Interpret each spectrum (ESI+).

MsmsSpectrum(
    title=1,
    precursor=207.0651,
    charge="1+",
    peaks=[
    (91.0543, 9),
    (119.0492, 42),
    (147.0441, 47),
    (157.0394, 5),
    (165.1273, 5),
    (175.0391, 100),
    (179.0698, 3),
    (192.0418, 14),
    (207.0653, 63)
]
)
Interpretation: Composition C11H11O4+; not identified further. Likely class: Cinnamic acids and derivatives. Confidence 1.00. Eluted at 324 s.
Annotated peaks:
  207.0653 precursor
  192.0418 C10H8O4+•
  175.0391 C10H7O3+ (CH4O lost)
  147.0441 C9H7O2+ (C2H4O2 lost)
  119.0492 C8H7O+ (C3H4O3 lost)
  91.0543 C7H7+

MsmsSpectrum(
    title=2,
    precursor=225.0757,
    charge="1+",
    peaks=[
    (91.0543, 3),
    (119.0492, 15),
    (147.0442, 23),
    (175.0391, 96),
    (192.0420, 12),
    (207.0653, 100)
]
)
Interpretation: Level 2: Sinapic acid | C11H12O5 | [M+H]+ | C(=CC(=O)O)c1cc(OC)c(O)c(OC)c1. Eluted at 325 s.
Annotated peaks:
  207.0653 C11H11O4+ (H2O lost)
  192.0420 C10H8O4+•
  175.0391 C10H7O3+ (CH6O2 lost)
  147.0442 C9H7O2+ coumaroyl acylium
  119.0492 C8H7O+
  91.0543 C7H7+ benzyl/tropylium

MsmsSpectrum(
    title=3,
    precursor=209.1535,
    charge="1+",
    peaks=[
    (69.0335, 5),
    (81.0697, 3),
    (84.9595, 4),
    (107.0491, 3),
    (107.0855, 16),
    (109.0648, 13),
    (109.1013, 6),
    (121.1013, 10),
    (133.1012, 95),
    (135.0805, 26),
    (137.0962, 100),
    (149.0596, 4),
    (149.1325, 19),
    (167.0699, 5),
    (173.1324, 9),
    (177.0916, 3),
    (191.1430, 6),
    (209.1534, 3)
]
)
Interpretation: Composition C13H21O2+; not identified further. Confidence 1.00. Eluted at 329 s.
Chance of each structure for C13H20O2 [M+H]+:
  CC1=CC(=O)CC(C)(C)C1C=CC(C)O, p=0.35
  other, p=0.65
Annotated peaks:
  209.1534 precursor
  191.1430 C13H19O+ (H2O lost)
  173.1324 C13H17+ (2 H2O lost)
  149.1325 C11H17+ (C2H4O2 lost)
  137.0962 C9H13O+ (C4H8O lost)
  135.0805 C9H11O+ (C4H10O lost)
  133.1012 C10H13+ (C3H8O2 lost)
  121.1013 C9H13+ (C4H8O2 lost)
  109.1013 C8H13+
  109.0648 C7H9O+
  107.0855 C8H11+
  69.0335 C4H5O+

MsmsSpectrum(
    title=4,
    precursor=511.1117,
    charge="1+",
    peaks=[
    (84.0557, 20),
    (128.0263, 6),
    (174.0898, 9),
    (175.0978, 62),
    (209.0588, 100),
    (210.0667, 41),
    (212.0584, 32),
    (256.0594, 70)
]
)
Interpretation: Composition C18H21Cl2N10O4+; not identified further. Confidence 0.99. Eluted at 330 s.
Annotated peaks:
  212.0584 C9H11ClN3O+
  210.0667 C12H8N3O+
  175.0978 C9H11N4+
  128.0263 C6H7ClN+
  84.0557 C3H6N3+

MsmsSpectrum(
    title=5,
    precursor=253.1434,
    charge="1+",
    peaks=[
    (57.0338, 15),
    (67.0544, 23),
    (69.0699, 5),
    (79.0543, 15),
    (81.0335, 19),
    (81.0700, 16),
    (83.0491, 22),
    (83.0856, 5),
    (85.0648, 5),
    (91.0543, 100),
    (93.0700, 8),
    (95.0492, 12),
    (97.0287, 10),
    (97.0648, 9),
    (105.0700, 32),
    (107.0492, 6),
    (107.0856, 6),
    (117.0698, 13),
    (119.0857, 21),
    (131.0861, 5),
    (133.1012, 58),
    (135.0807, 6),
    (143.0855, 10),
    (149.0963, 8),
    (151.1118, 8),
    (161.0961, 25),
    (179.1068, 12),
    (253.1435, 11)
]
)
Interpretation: Composition C14H21O4+; not identified further. Confidence 1.00. Eluted at 334 s.
Annotated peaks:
  253.1435 precursor
  179.1068 C11H15O2+ (C3H6O2 lost)
  161.0961 C11H13O+ (C3H8O3 lost)
  151.1118 C10H15O+
  149.0963 C10H13O+
  143.0855 C11H11+
  135.0807 C9H11O+
  133.1012 C10H13+
  131.0861 C10H11+
  119.0857 C9H11+
  117.0698 C9H9+
  107.0856 C8H11+
  107.0492 C7H7O+
  105.0700 C8H9+
  97.0648 C6H9O+
  97.0287 C5H5O2+
  95.0492 C6H7O+
  93.0700 C7H9+
  91.0543 C7H7+
  85.0648 C5H9O+
  83.0856 C6H11+
  83.0491 C5H7O+
  81.0700 C6H9+
  81.0335 C5H5O+
  79.0543 C6H7+
  69.0699 C5H9+
  67.0544 C5H7+
  57.0338 C3H5O+

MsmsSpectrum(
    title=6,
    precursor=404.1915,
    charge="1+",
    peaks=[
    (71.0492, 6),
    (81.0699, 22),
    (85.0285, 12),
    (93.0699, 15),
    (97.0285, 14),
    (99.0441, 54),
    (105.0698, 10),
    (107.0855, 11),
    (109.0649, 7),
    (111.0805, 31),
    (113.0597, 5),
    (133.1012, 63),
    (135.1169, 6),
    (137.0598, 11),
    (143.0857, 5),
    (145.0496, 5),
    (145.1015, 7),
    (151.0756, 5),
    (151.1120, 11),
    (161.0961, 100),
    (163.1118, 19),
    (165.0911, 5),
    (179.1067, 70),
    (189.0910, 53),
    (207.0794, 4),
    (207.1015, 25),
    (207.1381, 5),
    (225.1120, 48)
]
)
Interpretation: C18H30NO9+; most likely C18H26O9 as [M+NH4]+. No structure assigned. Confidence 1.00. Eluted at 334 s.
Annotated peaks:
  225.1120 C12H17O4+
  207.1381 C13H19O2+
  207.1015 C12H15O3+
  189.0910 C12H13O2+
  179.1067 C11H15O2+
  165.0911 C10H13O2+
  163.1118 C11H15O+
  161.0961 C11H13O+
  151.1120 C10H15O+
  151.0756 C9H11O2+
  145.1015 C11H13+
  145.0496 C6H9O4+
  143.0857 C11H11+
  137.0598 C8H9O2+
  135.1169 C10H15+
  133.1012 C10H13+
  113.0597 C6H9O2+
  111.0805 C7H11O+
  109.0649 C7H9O+
  107.0855 C8H11+
  105.0698 C8H9+
  99.0441 C5H7O2+
  97.0285 C5H5O2+
  93.0699 C7H9+
  85.0285 C4H5O2+
  81.0699 C6H9+
  71.0492 C4H7O+

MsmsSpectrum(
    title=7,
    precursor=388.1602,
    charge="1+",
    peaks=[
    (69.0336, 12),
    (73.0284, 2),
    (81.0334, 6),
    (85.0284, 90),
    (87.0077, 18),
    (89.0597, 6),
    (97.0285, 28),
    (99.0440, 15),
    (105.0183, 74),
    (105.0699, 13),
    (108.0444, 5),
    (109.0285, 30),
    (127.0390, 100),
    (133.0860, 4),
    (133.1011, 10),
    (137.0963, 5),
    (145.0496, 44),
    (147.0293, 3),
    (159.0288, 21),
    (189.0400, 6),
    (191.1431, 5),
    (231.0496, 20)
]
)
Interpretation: C17H26NO9+; most likely C17H22O9 as [M+NH4]+. No structure assigned. Likely class: Organooxygen compounds. Confidence 0.99. Eluted at 334 s.
Chance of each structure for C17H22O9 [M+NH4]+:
  O=C(O)CC(=O)OCC1OC(OCCc2ccccc2)C(O)C(O)C1O (in silico), p=0.15
  other, p=0.85
Annotated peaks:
  231.0496 C9H11O7+
  191.1431 C13H19O+
  189.0400 C7H9O6+
  159.0288 C6H7O5+
  145.0496 C6H9O4+
  137.0963 C9H13O+
  133.1011 C10H13+
  133.0860 C6H13O3+
  127.0390 C6H7O3+
  109.0285 C6H5O2+
  105.0699 C8H9+
  105.0183 C3H5O4+
  99.0440 C5H7O2+
  97.0285 C5H5O2+
  89.0597 C4H9O2+
  87.0077 C3H3O3+
  85.0284 C4H5O2+
  81.0334 C5H5O+
  69.0336 C4H5O+

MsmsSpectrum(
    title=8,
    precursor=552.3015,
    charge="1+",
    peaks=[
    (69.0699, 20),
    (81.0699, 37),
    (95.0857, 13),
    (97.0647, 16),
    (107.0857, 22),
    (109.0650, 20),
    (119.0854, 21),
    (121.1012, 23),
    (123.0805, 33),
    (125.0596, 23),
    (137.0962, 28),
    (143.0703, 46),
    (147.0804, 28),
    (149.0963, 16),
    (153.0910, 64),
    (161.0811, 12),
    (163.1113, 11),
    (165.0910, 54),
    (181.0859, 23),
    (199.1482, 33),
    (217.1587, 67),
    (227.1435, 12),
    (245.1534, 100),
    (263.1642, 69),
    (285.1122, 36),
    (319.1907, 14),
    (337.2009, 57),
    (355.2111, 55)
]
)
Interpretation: C25H46NO12+; most likely C25H42O12 as [M+NH4]+. No structure assigned. Confidence 0.99. Eluted at 337 s.
Annotated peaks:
  355.2111 C19H31O6+
  285.1122 C17H17O4+
  263.1642 C16H23O3+
  245.1534 C16H21O2+
  227.1435 C16H19O+
  217.1587 C15H21O+
  199.1482 C15H19+
  181.0859 C10H13O3+
  165.0910 C10H13O2+
  163.1113 C11H15O+
  161.0811 C7H13O4+
  153.0910 C9H13O2+
  149.0963 C10H13O+
  147.0804 C10H11O+
  143.0703 C7H11O3+
  137.0962 C9H13O+
  125.0596 C7H9O2+
  123.0805 C8H11O+
  121.1012 C9H13+
  119.0854 C9H11+
  109.0650 C7H9O+
  107.0857 C8H11+
  97.0647 C6H9O+
  95.0857 C7H11+
  81.0699 C6H9+
  69.0699 C5H9+

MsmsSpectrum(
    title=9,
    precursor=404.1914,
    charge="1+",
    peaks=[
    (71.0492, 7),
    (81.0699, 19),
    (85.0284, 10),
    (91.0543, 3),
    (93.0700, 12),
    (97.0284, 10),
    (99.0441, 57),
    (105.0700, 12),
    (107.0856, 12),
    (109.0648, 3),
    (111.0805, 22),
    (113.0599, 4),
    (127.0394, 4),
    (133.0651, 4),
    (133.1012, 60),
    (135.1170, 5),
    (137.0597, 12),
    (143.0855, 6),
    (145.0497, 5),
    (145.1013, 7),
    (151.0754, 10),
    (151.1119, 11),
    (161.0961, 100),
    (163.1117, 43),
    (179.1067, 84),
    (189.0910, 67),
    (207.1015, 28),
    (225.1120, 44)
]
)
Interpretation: C18H30NO9+; most likely C18H26O9 as [M+NH4]+. No structure assigned. Confidence 1.00. Eluted at 338 s.
Annotated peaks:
  225.1120 C12H17O4+
  207.1015 C12H15O3+
  189.0910 C12H13O2+
  179.1067 C11H15O2+
  163.1117 C11H15O+
  161.0961 C11H13O+
  151.1119 C10H15O+
  151.0754 C9H11O2+
  145.1013 C11H13+
  145.0497 C6H9O4+
  143.0855 C11H11+
  137.0597 C8H9O2+
  135.1170 C10H15+
  133.1012 C10H13+
  127.0394 C6H7O3+
  113.0599 C6H9O2+
  111.0805 C7H11O+
  107.0856 C8H11+
  105.0700 C8H9+
  99.0441 C5H7O2+
  97.0284 C5H5O2+
  93.0700 C7H9+
  85.0284 C4H5O2+
  81.0699 C6H9+
  71.0492 C4H7O+

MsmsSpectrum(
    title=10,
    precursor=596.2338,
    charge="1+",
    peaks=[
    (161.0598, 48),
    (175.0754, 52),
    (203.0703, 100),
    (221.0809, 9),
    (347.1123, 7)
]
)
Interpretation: Tentative composition C28H38NO13+. Confidence 0.68. Eluted at 339 s.
Chance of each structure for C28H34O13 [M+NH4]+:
  COc1cc(C2OCC3C(c4cc(OC)c5c(c4)OCO5)OCC23)cc(OC2OC(CO)C(O)C(O)C2O)c1OC, p=0.30
  other, p=0.70
Annotated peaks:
  347.1123 C18H19O7+
  221.0809 C12H13O4+
  203.0703 C12H11O3+
  175.0754 C11H11O2+
  161.0598 C10H9O2+

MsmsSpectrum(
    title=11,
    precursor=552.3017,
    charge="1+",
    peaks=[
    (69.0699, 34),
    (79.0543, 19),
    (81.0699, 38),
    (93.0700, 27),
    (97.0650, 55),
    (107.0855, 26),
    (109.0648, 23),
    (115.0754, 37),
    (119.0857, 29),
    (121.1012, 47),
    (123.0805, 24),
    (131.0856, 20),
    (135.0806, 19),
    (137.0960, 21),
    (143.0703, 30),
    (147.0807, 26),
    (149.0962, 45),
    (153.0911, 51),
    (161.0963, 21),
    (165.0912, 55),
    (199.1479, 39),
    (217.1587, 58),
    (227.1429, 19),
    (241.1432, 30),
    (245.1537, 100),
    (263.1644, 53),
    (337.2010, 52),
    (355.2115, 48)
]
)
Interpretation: C25H46NO12+; most likely C25H42O12 as [M+NH4]+. No structure assigned. Confidence 0.97. Eluted at 340 s.
Annotated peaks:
  355.2115 C19H31O6+
  263.1644 C16H23O3+
  245.1537 C16H21O2+
  241.1432 C13H21O4+
  227.1429 C16H19O+
  217.1587 C15H21O+
  199.1479 C15H19+
  165.0912 C10H13O2+
  161.0963 C11H13O+
  153.0911 C9H13O2+
  149.0962 C10H13O+
  147.0807 C10H11O+
  143.0703 C7H11O3+
  137.0960 C9H13O+
  135.0806 C9H11O+
  131.0856 C10H11+
  123.0805 C8H11O+
  121.1012 C9H13+
  119.0857 C9H11+
  115.0754 C6H11O2+
  109.0648 C7H9O+
  107.0855 C8H11+
  97.0650 C6H9O+
  93.0700 C7H9+
  81.0699 C6H9+
  79.0543 C6H7+
  69.0699 C5H9+

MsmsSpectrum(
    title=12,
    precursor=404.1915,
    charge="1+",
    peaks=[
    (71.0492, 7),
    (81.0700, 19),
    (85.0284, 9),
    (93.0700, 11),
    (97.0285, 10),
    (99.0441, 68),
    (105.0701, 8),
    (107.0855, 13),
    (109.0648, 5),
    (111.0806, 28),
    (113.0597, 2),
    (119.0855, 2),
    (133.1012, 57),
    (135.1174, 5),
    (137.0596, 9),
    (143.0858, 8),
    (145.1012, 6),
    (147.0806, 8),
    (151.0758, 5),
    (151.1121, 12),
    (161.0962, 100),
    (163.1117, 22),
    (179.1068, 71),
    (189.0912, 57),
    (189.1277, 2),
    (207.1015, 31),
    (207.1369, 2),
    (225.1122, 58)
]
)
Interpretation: C18H30NO9+; most likely C18H26O9 as [M+NH4]+. No structure assigned. Confidence 1.00. Eluted at 341 s.
Annotated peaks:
  225.1122 C12H17O4+
  207.1015 C12H15O3+
  189.0912 C12H13O2+
  179.1068 C11H15O2+
  163.1117 C11H15O+
  161.0962 C11H13O+
  151.1121 C10H15O+
  151.0758 C9H11O2+
  147.0806 C10H11O+
  145.1012 C11H13+
  143.0858 C11H11+
  137.0596 C8H9O2+
  135.1174 C10H15+
  133.1012 C10H13+
  111.0806 C7H11O+
  109.0648 C7H9O+
  107.0855 C8H11+
  105.0701 C8H9+
  99.0441 C5H7O2+
  97.0285 C5H5O2+
  93.0700 C7H9+
  85.0284 C4H5O2+
  81.0700 C6H9+
  71.0492 C4H7O+

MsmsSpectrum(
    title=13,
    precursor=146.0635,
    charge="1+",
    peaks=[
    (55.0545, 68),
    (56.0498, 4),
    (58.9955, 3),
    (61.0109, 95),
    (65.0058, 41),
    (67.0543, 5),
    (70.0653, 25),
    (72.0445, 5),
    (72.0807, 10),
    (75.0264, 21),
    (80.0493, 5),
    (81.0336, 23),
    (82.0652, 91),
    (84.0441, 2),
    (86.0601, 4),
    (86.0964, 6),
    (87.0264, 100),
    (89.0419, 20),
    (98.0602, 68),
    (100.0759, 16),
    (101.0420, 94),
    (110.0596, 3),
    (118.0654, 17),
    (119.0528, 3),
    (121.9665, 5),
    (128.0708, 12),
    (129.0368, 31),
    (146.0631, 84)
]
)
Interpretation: Composition C6H12NOS+; not identified further. Confidence 1.00. Eluted at 343 s.
Annotated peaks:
  146.0631 precursor
  129.0368 C6H9OS+ (NH3 lost)
  101.0420 C5H9S+ (CH3NO lost)
  100.0759 C5H10NO+ (CH2S lost)
  98.0602 C5H8NO+ (CH4S lost)
  89.0419 C4H9S+ (C2H3NO lost)
  87.0264 C4H7S+ (C2H5NO lost)
  86.0964 C5H12N+ (COS lost)
  86.0601 C4H8NO+ (C2H4S lost)
  82.0652 C5H8N+ (CH4OS lost)
  81.0336 C5H5O+ (CH7NS lost)
  80.0493 C5H6N+ (CH6OS lost)
  75.0264 C3H7S+ (C3H5NO lost)
  72.0807 C4H10N+ (C2H2OS lost)
  72.0445 C3H6NO+ (C3H6S lost)
  70.0653 C4H8N+ (C2H4OS lost)
  67.0543 C5H7+ (CH5NOS lost)
  65.0058 CH5OS+ (C5H7N lost)
  61.0109 C2H5S+ (C4H7NO lost)
  56.0498 C3H6N+ (C3H6OS lost)
  55.0545 C4H7+ (C2H5NOS lost)

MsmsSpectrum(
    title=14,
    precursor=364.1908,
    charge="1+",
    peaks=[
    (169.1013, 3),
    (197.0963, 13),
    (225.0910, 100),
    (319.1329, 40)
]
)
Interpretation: Composition C23H26NO3+; not identified further. Likely class: Benzene and substituted derivatives. Confidence 0.96. Eluted at 344 s.
Annotated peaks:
  319.1329 C21H19O3+ (C2H7N lost)
  225.0910 C15H13O2+
  197.0963 C14H13O+

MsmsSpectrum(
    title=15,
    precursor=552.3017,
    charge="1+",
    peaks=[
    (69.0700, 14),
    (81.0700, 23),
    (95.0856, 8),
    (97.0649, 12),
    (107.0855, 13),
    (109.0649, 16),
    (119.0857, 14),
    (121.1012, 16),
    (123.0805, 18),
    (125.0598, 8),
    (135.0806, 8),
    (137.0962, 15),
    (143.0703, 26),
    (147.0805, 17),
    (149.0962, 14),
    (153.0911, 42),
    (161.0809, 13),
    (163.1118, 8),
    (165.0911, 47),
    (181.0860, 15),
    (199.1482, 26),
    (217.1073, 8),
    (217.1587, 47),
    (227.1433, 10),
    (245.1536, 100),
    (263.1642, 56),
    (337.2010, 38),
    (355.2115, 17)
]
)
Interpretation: C25H46NO12+; most likely C25H42O12 as [M+NH4]+. No structure assigned. Confidence 0.99. Eluted at 345 s.
Annotated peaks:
  355.2115 C19H31O6+
  263.1642 C16H23O3+
  245.1536 C16H21O2+
  227.1433 C16H19O+
  217.1587 C15H21O+
  217.1073 C10H17O5+
  199.1482 C15H19+
  181.0860 C10H13O3+
  165.0911 C10H13O2+
  163.1118 C11H15O+
  161.0809 C7H13O4+
  153.0911 C9H13O2+
  149.0962 C10H13O+
  147.0805 C10H11O+
  143.0703 C7H11O3+
  137.0962 C9H13O+
  135.0806 C9H11O+
  125.0598 C7H9O2+
  123.0805 C8H11O+
  121.1012 C9H13+
  119.0857 C9H11+
  109.0649 C7H9O+
  107.0855 C8H11+
  97.0649 C6H9O+
  95.0856 C7H11+
  81.0700 C6H9+
  69.0700 C5H9+

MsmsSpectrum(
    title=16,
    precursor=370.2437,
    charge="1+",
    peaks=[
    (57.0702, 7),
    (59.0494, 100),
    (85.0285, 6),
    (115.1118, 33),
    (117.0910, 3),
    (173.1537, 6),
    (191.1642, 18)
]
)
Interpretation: C16H36NO8+; most likely C16H32O8 as [M+NH4]+. No structure assigned. Likely class: Organooxygen compounds. Confidence 0.99. Eluted at 347 s.
Chance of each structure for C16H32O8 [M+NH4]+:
  CCCCOCC(C)OCC(C)OC1OC(CO)C(O)C(O)C1O (in silico), p=0.17
  other, p=0.83
Annotated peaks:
  191.1642 C10H23O3+
  173.1537 C10H21O2+
  115.1118 C7H15O+
  85.0285 C4H5O2+
  59.0494 C3H7O+
  57.0702 C4H9+

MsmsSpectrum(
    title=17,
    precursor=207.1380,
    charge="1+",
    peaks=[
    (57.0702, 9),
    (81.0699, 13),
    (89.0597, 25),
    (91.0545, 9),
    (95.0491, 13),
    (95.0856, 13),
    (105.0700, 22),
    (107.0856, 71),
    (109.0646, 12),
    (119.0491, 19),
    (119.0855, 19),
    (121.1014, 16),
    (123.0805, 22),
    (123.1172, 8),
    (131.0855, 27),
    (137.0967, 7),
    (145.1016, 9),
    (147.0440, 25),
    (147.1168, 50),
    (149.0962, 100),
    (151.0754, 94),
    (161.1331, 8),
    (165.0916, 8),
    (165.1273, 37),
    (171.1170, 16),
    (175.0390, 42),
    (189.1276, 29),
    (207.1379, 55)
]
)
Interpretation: Composition C13H19O2+; not identified further. Confidence 0.98. Eluted at 348 s.
Annotated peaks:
  207.1379 precursor
  189.1276 C13H17O+ (H2O lost)
  171.1170 C13H15+ (2 H2O lost)
  165.1273 C11H17O+ (C2H2O lost)
  165.0916 C10H13O2+ (C3H6 lost)
  161.1331 C12H17+ (CH2O2 lost)
  151.0754 C9H11O2+ (C4H8 lost)
  149.0962 C10H13O+ (C3H6O lost)
  147.1168 C11H15+ (C2H4O2 lost)
  145.1016 C11H13+ (C2H6O2 lost)
  137.0967 C9H13O+ (C4H6O lost)
  131.0855 C10H11+ (C3H8O2 lost)
  123.1172 C9H15+ (C4H4O2 lost)
  123.0805 C8H11O+ (C5H8O lost)
  121.1014 C9H13+ (C4H6O2 lost)
  119.0855 C9H11+ (C4H8O2 lost)
  119.0491 C8H7O+ (C5H12O lost)
  109.0646 C7H9O+ (C6H10O lost)
  107.0856 C8H11+
  105.0700 C8H9+
  95.0856 C7H11+
  95.0491 C6H7O+
  91.0545 C7H7+
  81.0699 C6H9+
  57.0702 C4H9+

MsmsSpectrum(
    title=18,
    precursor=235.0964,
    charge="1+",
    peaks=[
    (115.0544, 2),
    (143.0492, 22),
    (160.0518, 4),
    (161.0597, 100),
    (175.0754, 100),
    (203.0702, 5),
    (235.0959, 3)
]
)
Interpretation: Composition C13H15O4+; not identified further. Confidence 1.00. Eluted at 349 s.
Annotated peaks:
  235.0959 precursor
  203.0702 C12H11O3+ (CH4O lost)
  175.0754 C11H11O2+ (C2H4O2 lost)
  161.0597 C10H9O2+ (C3H6O2 lost)
  143.0492 C10H7O+ (C3H8O3 lost)

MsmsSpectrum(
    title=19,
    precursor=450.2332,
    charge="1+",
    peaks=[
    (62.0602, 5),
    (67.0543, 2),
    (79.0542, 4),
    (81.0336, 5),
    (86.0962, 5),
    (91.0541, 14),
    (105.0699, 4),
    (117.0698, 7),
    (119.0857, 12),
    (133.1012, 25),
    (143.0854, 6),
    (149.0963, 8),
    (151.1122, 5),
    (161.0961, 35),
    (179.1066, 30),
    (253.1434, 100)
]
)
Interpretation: C20H36NO10+; most likely C20H32O10 as [M+NH4]+. No structure assigned. Confidence 0.99. Eluted at 350 s.
Annotated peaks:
  253.1434 C14H21O4+
  179.1066 C11H15O2+
  161.0961 C11H13O+
  151.1122 C10H15O+
  149.0963 C10H13O+
  143.0854 C11H11+
  133.1012 C10H13+
  119.0857 C9H11+
  117.0698 C9H9+
  91.0541 C7H7+
  81.0336 C5H5O+

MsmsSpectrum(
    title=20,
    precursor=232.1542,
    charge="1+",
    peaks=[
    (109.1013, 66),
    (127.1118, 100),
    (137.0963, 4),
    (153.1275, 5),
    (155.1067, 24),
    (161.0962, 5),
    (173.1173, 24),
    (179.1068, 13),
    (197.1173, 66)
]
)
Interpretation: Composition C11H22NO4+; not identified further. Confidence 1.00. Eluted at 352 s.
Annotated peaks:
  197.1173 C11H17O3+ (H2O + NH3 lost)
  179.1068 C11H15O2+ (2 H2O + NH3 lost)
  173.1173 C9H17O3+ (C2H5NO lost)
  161.0962 C11H13O+ (H9NO3 lost)
  155.1067 C9H15O2+ (C2H7NO2 lost)
  153.1275 C10H17O+ (CH5NO3 lost)
  127.1118 C8H15O+
  109.1013 C8H13+

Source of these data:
Species: Arabidopsis thaliana
Acquired on: Q Exactive
Genotype: tt4-2 mutant expressing kava SPS1
Dataset: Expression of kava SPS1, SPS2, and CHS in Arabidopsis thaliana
Keywords: kava, Piper methysticum
Accession: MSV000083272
